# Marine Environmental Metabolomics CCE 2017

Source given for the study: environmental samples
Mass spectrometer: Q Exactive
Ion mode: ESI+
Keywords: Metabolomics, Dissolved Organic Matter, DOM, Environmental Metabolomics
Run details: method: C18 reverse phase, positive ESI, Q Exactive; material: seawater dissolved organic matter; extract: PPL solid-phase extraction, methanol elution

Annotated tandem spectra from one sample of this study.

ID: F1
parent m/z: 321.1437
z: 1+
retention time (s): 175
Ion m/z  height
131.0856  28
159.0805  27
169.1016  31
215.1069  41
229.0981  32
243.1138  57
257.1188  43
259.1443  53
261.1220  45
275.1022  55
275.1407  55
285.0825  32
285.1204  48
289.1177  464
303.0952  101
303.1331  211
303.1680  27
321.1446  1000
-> Ion formula C16H21N2O5+; adduct and structure open. (p = 1.00).
Peak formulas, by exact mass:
- 131.0856: C10H11+
- 159.0805: C11H11O+
- 169.1016: C13H13+
- 215.1069: C14H15O2+
- 229.0981: C13H13N2O2+ (C3H8O3 lost)
- 243.1138: C14H15N2O2+ (C2H6O3 lost)
- 259.1443: C15H19N2O2+ (CH2O3 lost)
- 275.1022: C14H15N2O4+ (C2H6O lost)
- 289.1177: C15H17N2O4+ (CH4O lost)
- 303.1331: C16H19N2O4+ (H2O lost)
- 321.1446: C16H21N2O5+ (precursor)

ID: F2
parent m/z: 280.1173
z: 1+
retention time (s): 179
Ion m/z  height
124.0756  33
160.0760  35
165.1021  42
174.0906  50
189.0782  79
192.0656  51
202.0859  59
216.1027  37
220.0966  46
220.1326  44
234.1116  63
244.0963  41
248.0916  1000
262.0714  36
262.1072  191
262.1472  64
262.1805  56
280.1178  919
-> Ion formula C14H18NO5+; adduct and structure open. (p = 1.00).
Peak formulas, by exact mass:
- 174.0906: C11H12NO+
- 192.0656: C10H10NO3+ (C4H8O2 lost)
- 202.0859: C12H12NO2+ (C2H6O3 lost)
- 220.0966: C12H14NO3+ (C2H4O2 lost)
- 234.1116: C13H16NO3+ (CH2O2 lost)
- 244.0963: C14H14NO3+ (2 H2O lost)
- 248.0916: C13H14NO4+ (CH4O lost)
- 262.1072: C14H16NO4+ (H2O lost)
- 280.1178: C14H18NO5+ (precursor)

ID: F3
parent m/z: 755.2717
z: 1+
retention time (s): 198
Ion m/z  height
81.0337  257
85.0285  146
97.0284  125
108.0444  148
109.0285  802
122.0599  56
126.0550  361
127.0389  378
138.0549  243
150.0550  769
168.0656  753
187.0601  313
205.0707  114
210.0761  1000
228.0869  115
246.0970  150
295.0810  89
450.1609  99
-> Best ion formula, uncertain: C30H47N2O20+. (p = 0.55).
Peak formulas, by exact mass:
- 81.0337: C5H5O+
- 85.0285: C4H5O2+
- 97.0284: C5H5O2+
- 108.0444: C6H6NO+
- 109.0285: C6H5O2+
- 122.0599: C7H8NO+
- 126.0550: C6H8NO2+
- 127.0389: C6H7O3+
- 138.0549: C7H8NO2+
- 150.0550: C8H8NO2+
- 168.0656: C8H10NO3+
- 187.0601: C8H11O5+
- 205.0707: C8H13O6+
- 210.0761: C10H12NO4+
- 228.0869: C10H14NO5+
- 246.0970: C10H16NO6+
- 295.0810: C14H15O7+
- 450.1609: C18H28NO12+

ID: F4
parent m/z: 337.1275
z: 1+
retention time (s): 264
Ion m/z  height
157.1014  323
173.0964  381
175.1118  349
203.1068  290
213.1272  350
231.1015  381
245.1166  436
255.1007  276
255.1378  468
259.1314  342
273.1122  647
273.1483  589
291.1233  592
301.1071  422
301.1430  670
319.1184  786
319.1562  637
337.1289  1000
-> Ion formula C17H21O7+; adduct and structure open. (p = 0.98).
Peak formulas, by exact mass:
- 157.1014: C12H13+
- 173.0964: C12H13O+
- 175.1118: C12H15O+
- 203.1068: C13H15O2+
- 213.1272: C15H17O+
- 231.1015: C14H15O3+
- 245.1166: C15H17O3+ (C2H4O4 lost)
- 255.1007: C16H15O3+ (CH6O4 lost)
- 273.1122: C16H17O4+ (CH2O2 + H2O lost)
- 291.1233: C16H19O5+ (CH2O2 lost)
- 301.1071: C17H17O5+ (2 H2O lost)
- 319.1184: C17H19O6+ (H2O lost)
- 337.1289: C17H21O7+ (precursor)

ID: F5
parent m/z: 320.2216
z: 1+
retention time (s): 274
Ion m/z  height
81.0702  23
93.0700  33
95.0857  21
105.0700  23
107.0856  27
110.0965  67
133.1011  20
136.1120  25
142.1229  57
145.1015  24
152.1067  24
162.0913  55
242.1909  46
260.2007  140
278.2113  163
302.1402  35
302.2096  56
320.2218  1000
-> Ion formula C19H30NO3+; adduct and structure open. (p = 0.99).
Peak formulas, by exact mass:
- 81.0702: C6H9+
- 93.0700: C7H9+
- 95.0857: C7H11+
- 105.0700: C8H9+
- 107.0856: C8H11+
- 110.0965: C7H12N+
- 133.1011: C10H13+
- 136.1120: C9H14N+
- 142.1229: C8H16NO+
- 145.1015: C11H13+
- 152.1067: C9H14NO+
- 162.0913: C10H12NO+
- 242.1909: C17H24N+ (C2H6O3 lost)
- 260.2007: C17H26NO+ (C2H4O2 lost)
- 278.2113: C17H28NO2+ (C2H2O lost)
- 320.2218: C19H30NO3+ (precursor)

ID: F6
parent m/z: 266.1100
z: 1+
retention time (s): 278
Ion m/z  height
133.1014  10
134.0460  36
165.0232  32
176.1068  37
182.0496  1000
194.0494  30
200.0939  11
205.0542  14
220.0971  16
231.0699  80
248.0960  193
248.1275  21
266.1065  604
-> No annotation.

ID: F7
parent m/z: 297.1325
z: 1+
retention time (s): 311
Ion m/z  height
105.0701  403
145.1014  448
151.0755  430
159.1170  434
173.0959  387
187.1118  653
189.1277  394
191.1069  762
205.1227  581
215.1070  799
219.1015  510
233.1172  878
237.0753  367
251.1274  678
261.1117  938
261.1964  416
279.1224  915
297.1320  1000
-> Likely formula C15H20O6 ([M+H]+, ion C15H21O6+). (p = 0.94).
Peak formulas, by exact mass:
- 105.0701: C8H9+
- 145.1014: C11H13+
- 151.0755: C9H11O2+
- 159.1170: C12H15+
- 173.0959: C12H13O+
- 187.1118: C13H15O+
- 189.1277: C13H17O+
- 191.1069: C12H15O2+
- 205.1227: C13H17O2+ (C2H4O4 lost)
- 215.1070: C14H15O2+ (CH6O4 lost)
- 219.1015: C13H15O3+ (C2H6O3 lost)
- 233.1172: C14H17O3+ (CH2O2 + H2O lost)
- 237.0753: C12H13O5+ (C3H8O lost)
- 251.1274: C14H19O4+ (CH2O2 lost)
- 261.1117: C15H17O4+ (2 H2O lost)
- 279.1224: C15H19O5+ (H2O lost)
- 297.1320: C15H21O6+ (precursor)

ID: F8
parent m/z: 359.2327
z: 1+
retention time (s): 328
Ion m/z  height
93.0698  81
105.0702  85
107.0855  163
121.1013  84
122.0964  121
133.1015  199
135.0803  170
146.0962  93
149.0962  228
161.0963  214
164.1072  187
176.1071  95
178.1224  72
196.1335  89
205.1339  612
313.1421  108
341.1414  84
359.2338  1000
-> Likely formula C21H30N2O3 ([M+H]+, ion C21H31N2O3+). (p = 0.80).
Peak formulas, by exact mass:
- 93.0698: C7H9+
- 105.0702: C8H9+
- 107.0855: C8H11+
- 121.1013: C9H13+
- 122.0964: C8H12N+
- 133.1015: C10H13+
- 135.0803: C9H11O+
- 146.0962: C10H12N+
- 149.0962: C10H13O+
- 161.0963: C11H13O+
- 164.1072: C10H14NO+
- 176.1071: C11H14NO+
- 178.1224: C11H16NO+
- 196.1335: C11H18NO2+
- 205.1339: C12H17N2O+
- 359.2338: C21H31N2O3+ (precursor)

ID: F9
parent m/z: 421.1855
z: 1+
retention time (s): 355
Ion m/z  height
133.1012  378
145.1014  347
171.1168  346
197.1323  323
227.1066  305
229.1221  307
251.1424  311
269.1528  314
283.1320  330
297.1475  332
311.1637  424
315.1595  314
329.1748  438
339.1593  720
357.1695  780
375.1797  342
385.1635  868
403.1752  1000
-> Not annotated.

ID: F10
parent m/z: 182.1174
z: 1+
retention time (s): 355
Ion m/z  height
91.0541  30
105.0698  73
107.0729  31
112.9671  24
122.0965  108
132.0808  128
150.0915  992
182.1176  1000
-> Likely formula C10H15NO2 ([M+H]+, ion C10H16NO2+). Class: Pyridines and derivatives. (p = 0.94).
Peak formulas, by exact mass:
- 105.0698: C8H9+ (C2H7NO2 lost)
- 122.0965: C8H12N+ (C2H4O2 lost)
- 132.0808: C9H10N+ (CH6O2 lost)
- 150.0915: C9H12NO+ (CH4O lost)
- 182.1176: C10H16NO2+ (precursor)

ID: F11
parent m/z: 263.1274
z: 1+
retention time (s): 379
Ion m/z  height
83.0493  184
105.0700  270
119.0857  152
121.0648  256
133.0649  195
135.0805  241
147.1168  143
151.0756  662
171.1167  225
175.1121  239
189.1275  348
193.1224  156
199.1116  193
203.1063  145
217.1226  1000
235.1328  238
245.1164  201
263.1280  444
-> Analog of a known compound (CC(C(=O)O)=C1CCC2(C)CCC(=O)C(C)C2C1=O); mass difference -2.0157, -H2. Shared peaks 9, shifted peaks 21. Formula C15H18O4, [M+H]+. The formula is firmer than the structure.
Peak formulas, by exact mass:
- 83.0493: C5H7O+
- 105.0700: C8H9+
- 119.0857: C9H11+
- 121.0648: C8H9O+
- 133.0649: C9H9O+
- 135.0805: C9H11O+
- 147.1168: C11H15+
- 151.0756: C9H11O2+
- 171.1167: C13H15+ (C2H4O4 lost)
- 175.1121: C12H15O+ (C3H4O3 lost)
- 189.1275: C13H17O+ (C2H2O3 lost)
- 199.1116: C14H15O+ (CH2O2 + H2O lost)
- 203.1063: C13H15O2+ (C2H4O2 lost)
- 217.1226: C14H17O2+ (CH2O2 lost)
- 235.1328: C14H19O3+ (CO lost)
- 245.1164: C15H17O3+ (H2O lost)
- 263.1280: C15H19O4+ (precursor)

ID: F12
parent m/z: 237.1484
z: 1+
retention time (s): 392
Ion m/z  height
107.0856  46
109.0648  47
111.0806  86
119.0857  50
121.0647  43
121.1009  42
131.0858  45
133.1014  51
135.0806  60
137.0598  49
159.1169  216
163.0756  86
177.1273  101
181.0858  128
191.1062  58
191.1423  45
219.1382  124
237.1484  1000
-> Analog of Eremofortin B (C=C(C)C1CC2(C)C(=CC1=O)C1OC1C(O)C2C); mass difference -12.0000, -C. 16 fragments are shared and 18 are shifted. That gives C14H20O3 ([M+H]+). Treat the relationship as a lead only.
Peak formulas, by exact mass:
- 107.0856: C8H11+
- 109.0648: C7H9O+
- 111.0806: C7H11O+
- 119.0857: C9H11+
- 121.0647: C8H9O+
- 121.1009: C9H13+
- 131.0858: C10H11+
- 133.1014: C10H13+
- 135.0806: C9H11O+
- 137.0598: C8H9O2+
- 159.1169: C12H15+ (C2H6O3 lost)
- 163.0756: C10H11O2+ (C4H10O lost)
- 177.1273: C12H17O+ (C2H4O2 lost)
- 181.0858: C10H13O3+ (C4H8 lost)
- 191.1062: C12H15O2+ (C2H6O lost)
- 191.1423: C13H19O+ (CH2O2 lost)
- 219.1382: C14H19O2+ (H2O lost)
- 237.1484: C14H21O3+ (precursor)

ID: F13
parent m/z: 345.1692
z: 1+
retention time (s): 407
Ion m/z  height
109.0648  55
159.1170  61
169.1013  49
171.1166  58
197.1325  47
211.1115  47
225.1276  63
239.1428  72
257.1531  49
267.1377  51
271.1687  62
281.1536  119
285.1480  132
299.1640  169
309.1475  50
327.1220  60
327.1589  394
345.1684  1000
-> Ion formula C20H25O5+; adduct and structure open. (p = 1.00).
Peak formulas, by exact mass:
- 109.0648: C7H9O+
- 159.1170: C12H15+
- 169.1013: C13H13+
- 171.1166: C13H15+
- 197.1325: C15H17+
- 211.1115: C15H15O+
- 225.1276: C16H17O+
- 239.1428: C17H19O+
- 257.1531: C17H21O2+ (C3H4O3 lost)
- 267.1377: C18H19O2+ (C2H6O3 lost)
- 271.1687: C18H23O2+ (C2H2O3 lost)
- 281.1536: C19H21O2+ (CH2O2 + H2O lost)
- 285.1480: C18H21O3+ (C2H4O2 lost)
- 299.1640: C19H23O3+ (CH2O2 lost)
- 309.1475: C20H21O3+ (2 H2O lost)
- 327.1589: C20H23O4+ (H2O lost)
- 345.1684: C20H25O5+ (precursor)

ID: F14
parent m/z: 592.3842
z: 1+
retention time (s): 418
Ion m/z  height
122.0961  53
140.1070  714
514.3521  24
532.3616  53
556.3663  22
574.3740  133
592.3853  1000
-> Ion formula C33H54NO8+; adduct and structure open. (p = 0.91).
Peak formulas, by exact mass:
- 122.0961: C8H12N+
- 140.1070: C8H14NO+
- 532.3616: C31H50NO6+ (C2H4O2 lost)
- 574.3740: C33H52NO7+ (H2O lost)
- 592.3853: C33H54NO8+ (precursor)

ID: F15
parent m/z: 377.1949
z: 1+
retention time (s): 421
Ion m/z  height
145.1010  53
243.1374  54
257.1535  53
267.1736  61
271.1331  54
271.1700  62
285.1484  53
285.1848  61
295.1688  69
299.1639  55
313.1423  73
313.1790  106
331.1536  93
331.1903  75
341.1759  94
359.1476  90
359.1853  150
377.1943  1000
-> Likely formula C21H28O6 ([M+H]+, ion C21H29O6+). (p = 0.93).
Peak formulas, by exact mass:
- 145.1010: C11H13+
- 243.1374: C16H19O2+
- 257.1535: C17H21O2+
- 267.1736: C19H23O+
- 271.1331: C17H19O3+
- 271.1700: C18H23O2+
- 285.1484: C18H21O3+ (C3H8O3 lost)
- 285.1848: C19H25O2+ (C2H4O4 lost)
- 295.1688: C20H23O2+ (CH6O4 lost)
- 299.1639: C19H23O3+ (C2H6O3 lost)
- 313.1790: C20H25O3+ (CH2O2 + H2O lost)
- 331.1536: C19H23O5+ (C2H6O lost)
- 331.1903: C20H27O4+ (CH2O2 lost)
- 341.1759: C21H25O4+ (2 H2O lost)
- 359.1853: C21H27O5+ (H2O lost)
- 377.1943: C21H29O6+ (precursor)

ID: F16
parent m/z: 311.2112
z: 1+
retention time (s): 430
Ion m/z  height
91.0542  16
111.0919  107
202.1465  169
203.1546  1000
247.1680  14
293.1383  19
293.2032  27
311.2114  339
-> Best ion formula, uncertain: C20H27N2O+. (p = 0.79).
Peak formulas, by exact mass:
- 111.0919: C6H11N2+
- 202.1465: C13H18N2+•
- 203.1546: C13H19N2+
- 311.2114: C20H27N2O+ (precursor)

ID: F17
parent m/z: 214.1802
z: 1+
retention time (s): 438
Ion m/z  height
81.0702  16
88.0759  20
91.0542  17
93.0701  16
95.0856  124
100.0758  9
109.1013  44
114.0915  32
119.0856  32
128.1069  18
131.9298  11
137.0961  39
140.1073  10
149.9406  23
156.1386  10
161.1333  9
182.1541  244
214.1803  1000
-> Ion formula C12H24NO2+; adduct and structure open. (p = 0.99).
Peak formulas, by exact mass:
- 81.0702: C6H9+
- 88.0759: C4H10NO+
- 91.0542: C7H7+
- 93.0701: C7H9+
- 95.0856: C7H11+
- 109.1013: C8H13+
- 114.0915: C6H12NO+
- 119.0856: C9H11+ (C3H13NO2 lost)
- 128.1069: C7H14NO+ (C5H10O lost)
- 137.0961: C9H13O+ (C3H11NO lost)
- 140.1073: C8H14NO+ (C4H10O lost)
- 182.1541: C11H20NO+ (CH4O lost)
- 214.1803: C12H24NO2+ (precursor)

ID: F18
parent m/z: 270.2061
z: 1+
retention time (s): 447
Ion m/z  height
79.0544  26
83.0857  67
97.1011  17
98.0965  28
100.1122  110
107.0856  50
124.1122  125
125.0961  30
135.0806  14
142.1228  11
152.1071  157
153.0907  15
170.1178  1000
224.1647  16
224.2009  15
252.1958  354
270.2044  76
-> Likely formula C15H27NO3 ([M+H]+, ion C15H28NO3+). (p = 0.98).
Peak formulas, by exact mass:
- 83.0857: C6H11+
- 100.1122: C6H14N+
- 107.0856: C8H11+
- 124.1122: C8H14N+
- 152.1071: C9H14NO+
- 170.1178: C9H16NO2+
- 252.1958: C15H26NO2+ (H2O lost)
- 270.2044: C15H28NO3+ (precursor)

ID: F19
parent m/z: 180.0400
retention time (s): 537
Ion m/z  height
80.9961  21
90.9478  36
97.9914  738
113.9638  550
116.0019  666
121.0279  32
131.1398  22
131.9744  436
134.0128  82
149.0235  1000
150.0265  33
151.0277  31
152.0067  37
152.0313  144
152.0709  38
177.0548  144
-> Unassigned.

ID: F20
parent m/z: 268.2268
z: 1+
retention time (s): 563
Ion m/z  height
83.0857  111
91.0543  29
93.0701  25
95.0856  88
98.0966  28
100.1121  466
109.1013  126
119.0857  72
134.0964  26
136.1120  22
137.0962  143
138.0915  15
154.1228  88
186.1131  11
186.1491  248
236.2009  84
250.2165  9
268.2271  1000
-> Ion formula C16H30NO2+; adduct and structure open. (p = 1.00).
Peak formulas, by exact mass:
- 83.0857: C6H11+
- 91.0543: C7H7+
- 93.0701: C7H9+
- 95.0856: C7H11+
- 98.0966: C6H12N+
- 100.1121: C6H14N+
- 109.1013: C8H13+
- 119.0857: C9H11+
- 134.0964: C9H12N+
- 136.1120: C9H14N+
- 137.0962: C9H13O+
- 154.1228: C9H16NO+
- 186.1491: C10H20NO2+ (C6H10 lost)
- 236.2009: C15H26NO+ (CH4O lost)
- 268.2271: C16H30NO2+ (precursor)

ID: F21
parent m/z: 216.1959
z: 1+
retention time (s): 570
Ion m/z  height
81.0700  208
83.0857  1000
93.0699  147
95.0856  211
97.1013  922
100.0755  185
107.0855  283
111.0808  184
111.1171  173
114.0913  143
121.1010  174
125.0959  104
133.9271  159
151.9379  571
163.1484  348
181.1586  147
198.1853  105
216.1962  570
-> Ion formula C12H26NO2+; adduct and structure open. (p = 1.00).
Peak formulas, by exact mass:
- 81.0700: C6H9+
- 83.0857: C6H11+
- 93.0699: C7H9+
- 95.0856: C7H11+
- 97.1013: C7H13+
- 107.0855: C8H11+
- 111.0808: C7H11O+
- 111.1171: C8H15+
- 121.1010: C9H13+ (C3H13NO2 lost)
- 163.1484: C12H19+ (2 H2O + NH3 lost)
- 181.1586: C12H21O+ (H2O + NH3 lost)
- 198.1853: C12H24NO+ (H2O lost)
- 216.1962: C12H26NO2+ (precursor)

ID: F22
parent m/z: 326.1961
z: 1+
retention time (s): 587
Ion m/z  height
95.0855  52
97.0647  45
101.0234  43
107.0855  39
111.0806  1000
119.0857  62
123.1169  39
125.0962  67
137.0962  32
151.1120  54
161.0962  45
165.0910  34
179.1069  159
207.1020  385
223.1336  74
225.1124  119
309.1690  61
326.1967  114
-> Best ion formula, uncertain: C17H28NO5+. (p = 0.88).
Peak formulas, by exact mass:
- 95.0855: C7H11+
- 97.0647: C6H9O+
- 101.0234: C4H5O3+
- 111.0806: C7H11O+
- 119.0857: C9H11+
- 125.0962: C8H13O+
- 151.1120: C10H15O+
- 161.0962: C11H13O+
- 179.1069: C11H15O2+
- 207.1020: C12H15O3+
- 223.1336: C13H19O3+
- 225.1124: C12H17O4+
- 309.1690: C17H25O5+ (NH3 lost)
- 326.1967: C17H28NO5+ (precursor)

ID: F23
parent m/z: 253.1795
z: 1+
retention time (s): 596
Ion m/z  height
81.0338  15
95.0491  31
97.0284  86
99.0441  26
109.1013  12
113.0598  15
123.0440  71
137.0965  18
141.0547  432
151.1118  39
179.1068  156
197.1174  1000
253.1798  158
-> Likely formula C15H24O3 ([M+H]+, ion C15H25O3+). (p = 0.94).
Ranked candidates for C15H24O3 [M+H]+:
- 9% 5,7-ditert-butyl-8-oxabicyclo[3.2.1]octane-3,6-dione, CC(C)(C)C1C(=O)C2(C(C)(C)C)CC(=O)CC1O2
- 4% CC(C)(C)CC(=O)C=CC=CC(=O)OC(C)(C)C (in silico)
- 87% something else
Peak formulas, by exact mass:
- 97.0284: C5H5O2+
- 123.0440: C7H7O2+
- 141.0547: C7H9O3+
- 179.1068: C11H15O2+ (C4H10O lost)
- 197.1174: C11H17O3+ (C4H8 lost)
- 253.1798: C15H25O3+ (precursor)

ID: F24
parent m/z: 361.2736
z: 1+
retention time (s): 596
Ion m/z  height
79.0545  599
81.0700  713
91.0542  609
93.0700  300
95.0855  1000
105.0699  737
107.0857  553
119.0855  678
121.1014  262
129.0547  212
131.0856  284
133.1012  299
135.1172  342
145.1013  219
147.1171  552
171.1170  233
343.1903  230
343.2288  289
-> Ion formula C23H37O3+; adduct and structure open. Class: Fatty Acyls. (p = 1.00).
Peak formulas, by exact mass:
- 79.0545: C6H7+
- 81.0700: C6H9+
- 91.0542: C7H7+
- 93.0700: C7H9+
- 95.0855: C7H11+
- 105.0699: C8H9+
- 107.0857: C8H11+
- 119.0855: C9H11+
- 121.1014: C9H13+
- 129.0547: C6H9O3+
- 131.0856: C10H11+
- 133.1012: C10H13+
- 135.1172: C10H15+
- 145.1013: C11H13+
- 147.1171: C11H15+
- 171.1170: C13H15+

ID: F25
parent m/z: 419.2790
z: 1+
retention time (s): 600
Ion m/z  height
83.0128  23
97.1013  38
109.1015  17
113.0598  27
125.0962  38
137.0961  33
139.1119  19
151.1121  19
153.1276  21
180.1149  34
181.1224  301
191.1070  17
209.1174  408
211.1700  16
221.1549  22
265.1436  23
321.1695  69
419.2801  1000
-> Ion formula C25H39O5+; adduct and structure open. Class: Prenol lipids. (p = 1.00).
Peak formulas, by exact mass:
- 83.0128: C4H3O2+
- 97.1013: C7H13+
- 109.1015: C8H13+
- 113.0598: C6H9O2+
- 125.0962: C8H13O+
- 137.0961: C9H13O+
- 139.1119: C9H15O+
- 151.1121: C10H15O+
- 153.1276: C10H17O+
- 181.1224: C11H17O2+
- 191.1070: C12H15O2+
- 209.1174: C12H17O3+
- 265.1436: C15H21O4+
- 321.1695: C18H25O5+ (C7H14 lost)
- 419.2801: C25H39O5+ (precursor)

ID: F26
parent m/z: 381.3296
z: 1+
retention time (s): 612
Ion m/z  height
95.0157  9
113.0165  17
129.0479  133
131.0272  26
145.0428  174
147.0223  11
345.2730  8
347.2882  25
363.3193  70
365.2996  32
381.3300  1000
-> Unassigned.

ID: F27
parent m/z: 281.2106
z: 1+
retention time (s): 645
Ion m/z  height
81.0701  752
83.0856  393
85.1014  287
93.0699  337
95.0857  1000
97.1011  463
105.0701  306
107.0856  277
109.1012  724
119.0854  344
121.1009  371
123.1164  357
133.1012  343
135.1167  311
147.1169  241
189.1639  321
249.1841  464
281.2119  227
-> Ion formula C17H29O3+; adduct and structure open. (p = 1.00).
Peak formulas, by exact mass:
- 81.0701: C6H9+
- 83.0856: C6H11+
- 85.1014: C6H13+
- 93.0699: C7H9+
- 95.0857: C7H11+
- 97.1011: C7H13+
- 105.0701: C8H9+
- 107.0856: C8H11+
- 109.1012: C8H13+
- 119.0854: C9H11+
- 121.1009: C9H13+
- 123.1164: C9H15+
- 133.1012: C10H13+
- 135.1167: C10H15+
- 147.1169: C11H15+
- 189.1639: C14H21+ (C3H8O3 lost)
- 249.1841: C16H25O2+ (CH4O lost)
- 281.2119: C17H29O3+ (precursor)

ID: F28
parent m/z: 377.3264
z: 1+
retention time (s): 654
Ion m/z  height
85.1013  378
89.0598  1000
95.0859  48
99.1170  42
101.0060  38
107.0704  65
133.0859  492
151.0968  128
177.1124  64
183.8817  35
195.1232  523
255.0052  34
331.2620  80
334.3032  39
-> Ion formula C21H45O5+; adduct and structure open. Class: Organooxygen compounds. (p = 1.00).
Peak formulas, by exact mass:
- 85.1013: C6H13+
- 95.0859: C7H11+
- 99.1170: C7H15+
- 107.0704: C4H11O3+
- 151.0968: C6H15O4+
- 195.1232: C8H19O5+
